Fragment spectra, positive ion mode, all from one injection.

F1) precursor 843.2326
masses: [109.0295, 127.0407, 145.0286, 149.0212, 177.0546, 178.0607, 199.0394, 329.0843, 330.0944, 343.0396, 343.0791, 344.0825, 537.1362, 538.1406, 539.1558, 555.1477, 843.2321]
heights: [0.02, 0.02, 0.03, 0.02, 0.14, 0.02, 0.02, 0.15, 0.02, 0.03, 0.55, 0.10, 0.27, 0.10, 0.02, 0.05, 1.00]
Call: [M+Na]+ of C38H44O20: Smiglaside C (Not validated), COc1cc(C=CC(=O)OCC2OC(CO)(OC3OC(COC(C)=O)C(OC(C)=O)C(O)C3OC(C)=O)C(OC(=O)C=Cc3ccc(O)c(OC)c3)C2O)ccc1O, or an isomer much like it. Confidence 0.94. RT = 223 s.
Annotated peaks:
843.2321 precursor
537.1362 C26H26NaO11+
343.0791 C16H16NaO7+
329.0843 C12H18NaO9+
177.0546 C10H9O3+
149.0212 C6H6NaO3+
145.0286 C9H5O2+
Candidates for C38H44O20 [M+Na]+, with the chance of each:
Smiglaside C (Not validated), COc1cc(C=CC(=O)OCC2OC(CO)(OC3OC(COC(C)=O)C(OC(C)=O)C(O)C3OC(C)=O)C(OC(=O)C=Cc3ccc(O)c(OC)c3)C2O)ccc1O, p=0.42
COc1cc(C=CC(=O)OCC2OC(COC(C)=O)(OC3OC(COC(C)=O)C(O)C(O)C3OC(C)=O)C(OC(=O)C=Cc3ccc(O)c(OC)c3)C2O)ccc1O, p=0.04
not listed, p=0.54

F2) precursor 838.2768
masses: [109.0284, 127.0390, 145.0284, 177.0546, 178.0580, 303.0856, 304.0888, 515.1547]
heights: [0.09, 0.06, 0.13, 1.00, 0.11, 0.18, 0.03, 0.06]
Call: [M+NH4]+ of C38H44O20: Smiglaside C (Not validated), COc1cc(C=CC(=O)OCC2OC(CO)(OC3OC(COC(C)=O)C(OC(C)=O)C(O)C3OC(C)=O)C(OC(=O)C=Cc3ccc(O)c(OC)c3)C2O)ccc1O, or an isomer much like it. Confidence 0.98. RT = 223 s.
Annotated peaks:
515.1547 C26H27O11+
303.0856 C16H15O6+
177.0546 C10H9O3+
145.0284 C9H5O2+
127.0390 C6H7O3+
109.0284 C6H5O2+
Candidates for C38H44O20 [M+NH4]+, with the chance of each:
Smiglaside C (Not validated), COc1cc(C=CC(=O)OCC2OC(CO)(OC3OC(COC(C)=O)C(OC(C)=O)C(O)C3OC(C)=O)C(OC(=O)C=Cc3ccc(O)c(OC)c3)C2O)ccc1O, p=0.35
COc1cc(C=CC(=O)OCC2OC(COC(C)=O)(OC3OC(COC(C)=O)C(O)C(O)C3O)C(OC(=O)C=Cc3ccc(O)c(OC)c3)C2OC(C)=O)ccc1O, p=0.03
not listed, p=0.62

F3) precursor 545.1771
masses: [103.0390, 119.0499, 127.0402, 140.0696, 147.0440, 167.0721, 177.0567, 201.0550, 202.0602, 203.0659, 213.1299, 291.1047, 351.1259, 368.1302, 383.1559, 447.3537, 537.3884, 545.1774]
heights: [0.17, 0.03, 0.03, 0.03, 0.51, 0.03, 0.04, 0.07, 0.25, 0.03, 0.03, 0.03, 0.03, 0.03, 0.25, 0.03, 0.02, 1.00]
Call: No annotation. RT = 224 s

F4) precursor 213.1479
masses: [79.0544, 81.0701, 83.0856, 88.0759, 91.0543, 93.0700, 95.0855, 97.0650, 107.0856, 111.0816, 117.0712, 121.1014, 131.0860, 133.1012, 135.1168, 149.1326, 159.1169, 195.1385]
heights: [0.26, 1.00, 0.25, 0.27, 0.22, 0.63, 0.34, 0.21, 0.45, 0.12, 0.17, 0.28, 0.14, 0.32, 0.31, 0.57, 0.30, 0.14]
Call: Composition C12H21O3+; not identified further. Confidence 1.00. RT = 226 s.
Annotated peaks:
195.1385 C12H19O2+ loss of H2O
159.1169 C12H15+ loss of 3 H2O
149.1326 C11H17+ loss of CH2O2 + H2O
135.1168 C10H15+ loss of C2H6O3
133.1012 C10H13+ loss of C2H8O3
131.0860 C10H11+ loss of C2H10O3
121.1014 C9H13+ loss of C3H8O3
107.0856 C8H11+ loss of C4H10O3
97.0650 C6H9O+ loss of C6H12O2
95.0855 C7H11+ loss of C5H10O3
93.0700 C7H9+ loss of C5H12O3
91.0543 C7H7+ loss of C5H14O3
83.0856 C6H11+ loss of C6H10O3
81.0701 C6H9+ loss of C6H12O3
79.0544 C6H7+ loss of C6H14O3

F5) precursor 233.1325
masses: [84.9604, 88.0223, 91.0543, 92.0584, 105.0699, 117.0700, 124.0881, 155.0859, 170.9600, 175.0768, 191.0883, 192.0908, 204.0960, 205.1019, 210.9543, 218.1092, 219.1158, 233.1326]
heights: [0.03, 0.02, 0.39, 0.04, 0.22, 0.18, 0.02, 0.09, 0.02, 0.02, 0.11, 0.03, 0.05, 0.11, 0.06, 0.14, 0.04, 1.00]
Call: Composition C18H17+; not identified further. Confidence 1.00. RT = 228 s.
Annotated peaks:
233.1326 precursor
218.1092 C17H14+•
205.1019 C16H13+ loss of C2H4
155.0859 C12H11+ loss of C6H6
117.0700 C9H9+ loss of C9H8
105.0699 C8H9+ loss of C10H8
91.0543 C7H7+ loss of C11H10
Candidates, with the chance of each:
C=CC=C1c2ccccc2CCc2ccccc21 as [M+H]+, p=0.11
OCCC=C1c2ccccc2CCc2ccccc21 as [M+H-H2O]+, p=0.03
not listed, p=0.86

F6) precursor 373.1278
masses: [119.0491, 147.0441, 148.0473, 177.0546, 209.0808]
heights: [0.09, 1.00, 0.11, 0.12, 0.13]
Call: Ion C20H21O7+, likely [M+H]+ of C20H20O7; structure open. Confidence 0.90. RT = 232 s.
Annotated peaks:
209.0808 C11H13O4+ loss of C9H8O3
177.0546 C10H9O3+ loss of C10H12O4
147.0441 C9H7O2+
119.0491 C8H7O+

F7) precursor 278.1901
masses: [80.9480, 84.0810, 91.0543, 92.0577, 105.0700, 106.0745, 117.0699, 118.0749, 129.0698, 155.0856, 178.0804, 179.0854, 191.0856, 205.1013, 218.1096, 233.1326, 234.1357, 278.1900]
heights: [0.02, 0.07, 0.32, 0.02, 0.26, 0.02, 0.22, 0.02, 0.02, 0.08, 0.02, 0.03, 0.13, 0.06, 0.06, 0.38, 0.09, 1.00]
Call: Composition C20H24N+; not identified further. Confidence 1.00. RT = 233 s.
Annotated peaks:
278.1900 precursor
233.1326 C18H17+ loss of C2H7N
218.1096 C17H14+•
205.1013 C16H13+ loss of C4H11N
191.0856 C15H11+ loss of C5H13N
179.0854 C14H11+ loss of C6H13N
155.0856 C12H11+ loss of C8H13N
129.0698 C10H9+ loss of C10H15N
117.0699 C9H9+ loss of C11H15N
105.0700 C8H9+ loss of C12H15N
91.0543 C7H7+ loss of C13H17N
84.0810 C5H10N+ loss of C15H14

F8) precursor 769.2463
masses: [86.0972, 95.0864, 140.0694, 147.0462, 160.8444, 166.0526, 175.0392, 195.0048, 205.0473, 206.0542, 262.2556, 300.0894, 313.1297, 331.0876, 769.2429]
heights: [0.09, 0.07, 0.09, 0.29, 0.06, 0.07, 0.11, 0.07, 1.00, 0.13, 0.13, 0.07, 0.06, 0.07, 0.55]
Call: Unassigned. RT = 236 s

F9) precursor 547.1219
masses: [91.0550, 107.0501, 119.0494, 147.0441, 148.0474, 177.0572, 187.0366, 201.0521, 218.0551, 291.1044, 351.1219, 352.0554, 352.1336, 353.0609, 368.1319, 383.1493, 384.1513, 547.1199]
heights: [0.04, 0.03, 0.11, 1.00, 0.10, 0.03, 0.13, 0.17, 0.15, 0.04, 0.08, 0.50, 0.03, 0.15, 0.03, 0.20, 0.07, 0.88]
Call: Ion C27H24NaO11+, likely [M+Na]+ of C27H24O11; structure open. Confidence 0.95. RT = 237 s.
Annotated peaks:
547.1199 precursor
352.0554 C17H13NaO7+•
218.0551 C10H11NaO4+•
201.0521 C10H10NaO3+
187.0366 C9H8NaO3+
147.0441 C9H7O2+
119.0494 C8H7O+

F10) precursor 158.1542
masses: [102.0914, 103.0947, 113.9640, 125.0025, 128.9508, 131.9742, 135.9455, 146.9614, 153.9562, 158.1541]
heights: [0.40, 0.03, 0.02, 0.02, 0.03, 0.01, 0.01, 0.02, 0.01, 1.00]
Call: Ion C9H20NO+, likely [M+H]+ of C9H19NO; structure open. Confidence 0.97. RT = 239 s.
Annotated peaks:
158.1541 precursor
102.0914 C5H12NO+ loss of C4H8

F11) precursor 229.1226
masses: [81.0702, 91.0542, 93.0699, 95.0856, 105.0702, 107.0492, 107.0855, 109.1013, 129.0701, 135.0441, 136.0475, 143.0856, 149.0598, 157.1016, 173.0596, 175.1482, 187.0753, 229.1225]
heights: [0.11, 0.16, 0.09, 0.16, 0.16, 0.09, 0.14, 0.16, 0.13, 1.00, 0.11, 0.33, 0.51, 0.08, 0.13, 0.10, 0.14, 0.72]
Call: Composition C15H17O2+; not identified further. Confidence 0.99. RT = 243 s.
Annotated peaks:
229.1225 precursor
187.0753 C12H11O2+ loss of C3H6
173.0596 C11H9O2+ loss of C4H8
157.1016 C12H13+ loss of C3H4O2
149.0598 C9H9O2+ loss of C6H8
143.0856 C11H11+ loss of C4H6O2
135.0441 C8H7O2+ loss of C7H10
129.0701 C10H9+ loss of C5H8O2
109.1013 C8H13+ loss of C7H4O2
107.0855 C8H11+ loss of C7H6O2
107.0492 C7H7O+ loss of C8H10O
105.0702 C8H9+ loss of C7H8O2
95.0856 C7H11+ loss of C8H6O2
93.0699 C7H9+ loss of C8H8O2
91.0542 C7H7+ loss of C8H10O2
81.0702 C6H9+ loss of C9H8O2

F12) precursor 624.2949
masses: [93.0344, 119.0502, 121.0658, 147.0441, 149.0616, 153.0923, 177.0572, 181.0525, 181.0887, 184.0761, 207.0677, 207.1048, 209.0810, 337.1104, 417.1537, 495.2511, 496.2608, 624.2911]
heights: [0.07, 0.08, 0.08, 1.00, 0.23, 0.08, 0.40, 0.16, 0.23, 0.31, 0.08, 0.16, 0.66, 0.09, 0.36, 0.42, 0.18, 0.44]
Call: Not annotated. RT = 244 s

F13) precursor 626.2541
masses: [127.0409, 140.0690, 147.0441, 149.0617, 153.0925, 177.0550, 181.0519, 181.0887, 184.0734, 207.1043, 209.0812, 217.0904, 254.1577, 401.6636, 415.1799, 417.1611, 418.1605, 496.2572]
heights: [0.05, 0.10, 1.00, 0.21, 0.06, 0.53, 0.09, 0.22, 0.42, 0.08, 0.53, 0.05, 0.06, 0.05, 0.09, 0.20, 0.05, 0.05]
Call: No confident match or formula. RT = 245 s

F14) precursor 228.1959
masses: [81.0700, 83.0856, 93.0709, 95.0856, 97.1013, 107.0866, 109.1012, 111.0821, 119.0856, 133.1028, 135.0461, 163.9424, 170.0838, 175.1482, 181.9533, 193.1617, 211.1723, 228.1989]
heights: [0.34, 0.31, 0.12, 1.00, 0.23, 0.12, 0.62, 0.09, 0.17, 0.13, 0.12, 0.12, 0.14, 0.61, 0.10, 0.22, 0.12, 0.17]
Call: Composition C13H26NO2+; not identified further. Likely class: Fatty Acyls. Confidence 1.00. RT = 246 s.
Annotated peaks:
175.1482 C13H19+ loss of 2 H2O + NH3
119.0856 C9H11+ loss of C4H15NO2
109.1012 C8H13+ loss of C5H13NO2
97.1013 C7H13+ loss of C6H13NO2
95.0856 C7H11+ loss of C6H15NO2
93.0709 C7H9+ loss of C6H17NO2
83.0856 C6H11+ loss of C7H15NO2
81.0700 C6H9+ loss of C7H17NO2

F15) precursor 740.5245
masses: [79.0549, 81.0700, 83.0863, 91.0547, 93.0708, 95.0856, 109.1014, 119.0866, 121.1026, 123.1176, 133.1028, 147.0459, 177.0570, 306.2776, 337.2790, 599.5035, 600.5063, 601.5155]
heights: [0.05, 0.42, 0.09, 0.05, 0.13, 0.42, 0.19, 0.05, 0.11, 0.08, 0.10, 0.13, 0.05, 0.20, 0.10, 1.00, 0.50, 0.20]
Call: Level 3: PE 36:4 | C41H74NO8P | [M+H]+. RT = 247 s.
Annotated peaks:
599.5035 C39H67O4+ loss of C2H8NO4P
123.1176 C9H15+
109.1014 C8H13+
95.0856 C7H11+
93.0708 C7H9+
91.0547 C7H7+
83.0863 C6H11+
81.0700 C6H9+
79.0549 C6H7+

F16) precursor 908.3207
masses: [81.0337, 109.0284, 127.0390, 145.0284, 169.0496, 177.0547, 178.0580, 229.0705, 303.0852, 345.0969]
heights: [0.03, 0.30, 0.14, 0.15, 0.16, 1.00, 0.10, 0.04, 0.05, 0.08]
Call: Ion C42H54NO21+, likely [M+NH4]+ of C42H50O21; structure open. Confidence 0.91. RT = 249 s.
Annotated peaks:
345.0969 C18H17O7+
303.0852 C16H15O6+
177.0547 C10H9O3+
169.0496 C8H9O4+
145.0284 C9H5O2+
127.0390 C6H7O3+
109.0284 C6H5O2+

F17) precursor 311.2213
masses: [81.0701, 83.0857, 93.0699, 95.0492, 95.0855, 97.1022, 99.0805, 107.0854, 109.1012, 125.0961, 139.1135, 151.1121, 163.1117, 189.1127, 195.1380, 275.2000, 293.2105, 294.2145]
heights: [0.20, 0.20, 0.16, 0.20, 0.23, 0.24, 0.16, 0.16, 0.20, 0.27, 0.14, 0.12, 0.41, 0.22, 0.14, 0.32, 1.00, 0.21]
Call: Composition C18H31O4+; not identified further. Confidence 1.00. RT = 249 s.
Annotated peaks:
293.2105 C18H29O3+ loss of H2O
275.2000 C18H27O2+ loss of 2 H2O
195.1380 C12H19O2+ loss of C6H12O2
189.1127 C9H17O4+ loss of C9H14
163.1117 C11H15O+ loss of C7H16O3
151.1121 C10H15O+ loss of C8H16O3
125.0961 C8H13O+ loss of C10H18O3
109.1012 C8H13+
107.0854 C8H11+
99.0805 C6H11O+
97.1022 C7H13+
95.0855 C7H11+
95.0492 C6H7O+
93.0699 C7H9+
83.0857 C6H11+
81.0701 C6H9+

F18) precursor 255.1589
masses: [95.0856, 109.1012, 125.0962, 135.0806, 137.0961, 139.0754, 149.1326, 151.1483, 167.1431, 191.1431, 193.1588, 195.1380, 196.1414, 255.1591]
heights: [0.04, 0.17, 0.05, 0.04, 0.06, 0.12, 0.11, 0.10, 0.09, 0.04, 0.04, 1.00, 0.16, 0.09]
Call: Ion C14H23O4+, likely [M+H]+ of C14H22O4; structure open. Confidence 0.90. RT = 250 s.
Annotated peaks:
255.1591 precursor
195.1380 C12H19O2+ loss of C2H4O2
193.1588 C13H21O+ loss of CH2O3
167.1431 C11H19O+ loss of C3H4O3
151.1483 C11H19+ loss of C3H4O4
149.1326 C11H17+ loss of C3H6O4
139.0754 C8H11O2+ loss of C6H12O2
137.0961 C9H13O+ loss of C5H10O3
125.0962 C8H13O+ loss of C6H10O3
109.1012 C8H13+ loss of C6H10O4
95.0856 C7H11+ loss of C7H12O4

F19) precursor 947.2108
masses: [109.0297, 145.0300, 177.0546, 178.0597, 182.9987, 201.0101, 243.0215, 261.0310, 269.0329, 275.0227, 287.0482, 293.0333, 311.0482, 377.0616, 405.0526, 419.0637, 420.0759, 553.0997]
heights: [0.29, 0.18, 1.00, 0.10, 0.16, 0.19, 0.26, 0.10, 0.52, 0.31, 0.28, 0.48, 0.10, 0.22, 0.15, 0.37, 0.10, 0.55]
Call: No annotation. RT = 250 s

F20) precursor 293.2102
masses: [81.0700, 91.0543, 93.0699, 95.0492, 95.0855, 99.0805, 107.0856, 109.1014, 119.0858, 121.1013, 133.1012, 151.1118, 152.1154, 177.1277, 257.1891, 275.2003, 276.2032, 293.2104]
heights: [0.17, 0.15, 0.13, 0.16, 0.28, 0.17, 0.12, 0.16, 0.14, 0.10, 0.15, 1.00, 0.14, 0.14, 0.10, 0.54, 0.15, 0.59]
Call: Composition C18H29O3+; not identified further. Confidence 1.00. May be an in-source fragment of F17. RT = 251 s.
Annotated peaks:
293.2104 precursor
275.2003 C18H27O2+ loss of H2O
257.1891 C18H25O+ loss of 2 H2O
177.1277 C12H17O+ loss of C6H12O2
151.1118 C10H15O+ loss of C8H14O2
133.1012 C10H13+ loss of C8H16O3
121.1013 C9H13+ loss of C9H16O3
119.0858 C9H11+ loss of C9H18O3
109.1014 C8H13+ loss of C10H16O3
107.0856 C8H11+ loss of C10H18O3
99.0805 C6H11O+ loss of C12H18O2
95.0855 C7H11+ loss of C11H18O3
95.0492 C6H7O+ loss of C12H22O2
93.0699 C7H9+
91.0543 C7H7+
81.0700 C6H9+

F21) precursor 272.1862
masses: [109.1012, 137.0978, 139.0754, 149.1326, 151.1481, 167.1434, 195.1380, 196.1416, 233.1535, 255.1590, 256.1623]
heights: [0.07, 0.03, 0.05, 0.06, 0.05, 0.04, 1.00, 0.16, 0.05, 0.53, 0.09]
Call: Ion C14H26NO4+, likely [M+NH4]+ of C14H22O4; structure open. Confidence 0.99. RT = 251 s.
Annotated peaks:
255.1590 C14H23O4+ loss of NH3
195.1380 C12H19O2+ loss of C2H7NO2
167.1434 C11H19O+ loss of C3H7NO3
151.1481 C11H19+ loss of C3H7NO4
149.1326 C11H17+ loss of C3H9NO4
139.0754 C8H11O2+ loss of C6H15NO2
109.1012 C8H13+ loss of C6H13NO4
Candidates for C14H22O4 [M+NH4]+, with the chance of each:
CCC1(C(C)C)OC(=O)C(=C(C)OC(C)=O)C1C, p=0.17
CC(C)(C)CC(C)(C)C1=CC(=O)OC1CC(=O)O, p=0.06
CCC1(CC)OC(=O)C(=C(C)OC(C)=O)C1(C)C, p=0.05
not listed, p=0.72

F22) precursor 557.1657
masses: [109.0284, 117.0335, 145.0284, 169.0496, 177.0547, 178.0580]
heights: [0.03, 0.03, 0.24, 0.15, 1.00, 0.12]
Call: Composition C28H29O12+; not identified further. Confidence 0.91. RT = 252 s.
Annotated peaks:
177.0547 C10H9O3+
169.0496 C8H9O4+
145.0284 C9H5O2+

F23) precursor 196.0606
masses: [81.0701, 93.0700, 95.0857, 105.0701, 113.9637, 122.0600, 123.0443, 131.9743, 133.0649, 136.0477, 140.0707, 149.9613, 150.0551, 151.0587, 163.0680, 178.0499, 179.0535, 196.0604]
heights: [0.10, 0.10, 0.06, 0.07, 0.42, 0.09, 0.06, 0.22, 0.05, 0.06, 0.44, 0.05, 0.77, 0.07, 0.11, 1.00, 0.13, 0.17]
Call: Ion C9H10NO4+, likely [M+H]+ of C9H9NO4; structure open. Confidence 0.97. RT = 256 s.
Annotated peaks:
196.0604 precursor
178.0499 C9H8NO3+ loss of H2O
150.0551 C8H8NO2+ loss of CH2O2
140.0707 C7H10NO2+ loss of C2O2
123.0443 C7H7O2+ loss of C2H3NO2
122.0600 C7H8NO+ loss of C2H2O3
105.0701 C8H9+ loss of CHNO4
93.0700 C7H9+ loss of C2HNO4
81.0701 C6H9+ loss of C3HNO4
Candidates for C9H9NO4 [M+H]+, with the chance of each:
2-Hydroxy-7-methoxy-2H-1,4-benzoxazin-3(4H)-one, COc1ccc2c(c1)OC(O)C(=O)N2, p=0.42
not listed, p=0.58

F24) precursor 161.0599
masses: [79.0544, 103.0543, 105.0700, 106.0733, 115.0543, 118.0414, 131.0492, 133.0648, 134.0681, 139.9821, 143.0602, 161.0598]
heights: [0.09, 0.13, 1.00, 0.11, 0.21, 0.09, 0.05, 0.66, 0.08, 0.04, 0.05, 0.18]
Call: Composition C10H9O2+; not identified further. Possibly formed in the source. Confidence 1.00. RT = 257 s.
Annotated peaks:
161.0598 precursor
133.0648 C9H9O+ loss of CO
131.0492 C9H7O+ loss of CH2O
115.0543 C9H7+ loss of CH2O2
105.0700 C8H9+ loss of C2O2
103.0543 C8H7+ loss of C2H2O2
79.0544 C6H7+ loss of C4H2O2

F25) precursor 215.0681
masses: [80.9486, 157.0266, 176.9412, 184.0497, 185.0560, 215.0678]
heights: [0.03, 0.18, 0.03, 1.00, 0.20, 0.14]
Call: Composition C11H12NaO3+; not identified further. Another ion of the same compound would help confirm this. Confidence 0.98. RT = 258 s.
Annotated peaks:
215.0678 precursor
184.0497 C10H9NaO2+•
157.0266 C8H6NaO2+ loss of C3H6O

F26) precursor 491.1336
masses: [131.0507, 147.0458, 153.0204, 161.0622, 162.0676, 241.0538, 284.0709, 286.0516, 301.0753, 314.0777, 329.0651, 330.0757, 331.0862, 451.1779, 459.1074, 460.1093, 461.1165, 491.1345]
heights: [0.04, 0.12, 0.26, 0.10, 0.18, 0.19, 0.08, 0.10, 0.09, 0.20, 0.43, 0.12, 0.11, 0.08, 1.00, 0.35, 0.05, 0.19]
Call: Not annotated. RT = 259 s

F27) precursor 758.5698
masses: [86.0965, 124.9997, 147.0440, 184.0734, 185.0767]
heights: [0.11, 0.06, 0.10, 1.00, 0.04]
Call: phosphatidylcholine; PC 34:2; C42H80NO8P; [M+H]+. RT = 263 s.
Annotated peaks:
184.0734 C5H15NO4P+
147.0440 C9H7O2+
124.9997 C2H6O4P+
86.0965 C5H12N+

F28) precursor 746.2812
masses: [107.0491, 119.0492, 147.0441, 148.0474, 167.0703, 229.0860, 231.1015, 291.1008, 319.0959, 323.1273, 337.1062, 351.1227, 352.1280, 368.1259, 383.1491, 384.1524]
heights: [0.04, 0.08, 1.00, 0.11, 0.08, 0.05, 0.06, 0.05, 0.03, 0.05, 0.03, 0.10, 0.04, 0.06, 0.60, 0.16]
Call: Ion C40H44NO13+, likely [M+NH4]+ of C40H40O13; structure open. Confidence 0.98. RT = 264 s.
Annotated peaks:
383.1491 C22H23O6+
351.1227 C21H19O5+
323.1273 C20H19O4+
291.1008 C19H15O3+
231.1015 C14H15O3+
229.0860 C14H13O3+
167.0703 C9H11O3+
147.0441 C9H7O2+
119.0492 C8H7O+
Candidates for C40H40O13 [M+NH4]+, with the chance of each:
COc1cc(C2OC(c3cc(OC)c(O)c(OC)c3)C(COC(=O)C=Cc3ccc(O)cc3)C2COC(=O)C=Cc2ccc(O)cc2)cc(OC)c1O, p=0.30
COc1cc(C2OC(c3cc(OC)c(O)c(OC)c3)C(COC(=O)C=Cc3ccc(O)cc3)C2COC(=O)C=Cc2ccc(O)cc2)cc(CO)c1O, p=0.07
not listed, p=0.63

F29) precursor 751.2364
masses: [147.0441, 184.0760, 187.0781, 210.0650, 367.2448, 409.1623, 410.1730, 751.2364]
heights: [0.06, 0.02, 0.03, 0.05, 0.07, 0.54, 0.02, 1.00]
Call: Ion C40H40NaO13+, likely [M+Na]+ of C40H40O13; structure open. Another ion of the same compound would help confirm this. Confidence 0.92. RT = 265 s.
Annotated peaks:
751.2364 precursor
409.1623 C22H26NaO6+
210.0650 C12H11NaO2+•
147.0441 C9H7O2+

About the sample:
Organism: Zea mays with Bacillus subtilis
Instrument: Q-Exactive
Preparation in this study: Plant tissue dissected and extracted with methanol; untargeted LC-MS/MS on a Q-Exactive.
Material: corn plant tissue
Treatment: Bacillus subtilis inoculation
Extract: methanol
Study: Corn-Bacillus Interaction V
Keywords: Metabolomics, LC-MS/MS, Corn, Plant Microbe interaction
